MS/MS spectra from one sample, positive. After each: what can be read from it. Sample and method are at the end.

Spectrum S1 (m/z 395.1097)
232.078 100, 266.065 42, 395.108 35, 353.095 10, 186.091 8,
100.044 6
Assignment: Likely formula C18H22N2O4S2 ([M+H]+, ion C18H23N2O4S2+). Confidence 0.91. It comes off at 1613 s.
Peaks:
- 186.091 = C12H12NO+
- 232.078 = C13H14NOS+
- 266.065 = C13H16NOS2+
- 353.095 = C16H21N2O3S2+ (C2H2O lost)
- 395.108 = C18H23N2O4S2+ (precursor)

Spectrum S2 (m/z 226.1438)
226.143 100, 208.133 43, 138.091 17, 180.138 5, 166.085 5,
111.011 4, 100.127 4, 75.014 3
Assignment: Likely formula C12H19NO3 ([M+H]+, ion C12H20NO3+). Confidence 0.94. It comes off at 1613 s.
Peaks:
- 138.091 = C8H12NO+ (C4H8O2 lost)
- 166.085 = C9H12NO2+ (C3H8O lost)
- 180.138 = C11H18NO+ (CH2O2 lost)
- 208.133 = C12H18NO2+ (H2O lost)
- 226.143 = C12H20NO3+ (precursor)

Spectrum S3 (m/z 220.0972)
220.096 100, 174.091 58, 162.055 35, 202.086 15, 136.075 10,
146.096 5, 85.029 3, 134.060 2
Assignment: Ion formula C12H14NO3+; adduct and structure open. Confidence 1.00. It comes off at 1614 s.
Peaks:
- 85.029 = C4H5O2+
- 136.075 = C8H10NO+ (C4H4O2 lost)
- 146.096 = C10H12N+ (C2H2O3 lost)
- 162.055 = C9H8NO2+ (C3H6O lost)
- 174.091 = C11H12NO+ (CH2O2 lost)
- 202.086 = C12H12NO2+ (H2O lost)
- 220.096 = C12H14NO3+ (precursor)

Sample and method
Organism or sample type: Streptomyces coelicolor
Mass spectrometer: Diones UltiMate 3000
Preparation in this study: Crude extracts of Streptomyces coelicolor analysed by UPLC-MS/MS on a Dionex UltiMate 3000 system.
Dataset: Streptomyces data August 2019
Accession: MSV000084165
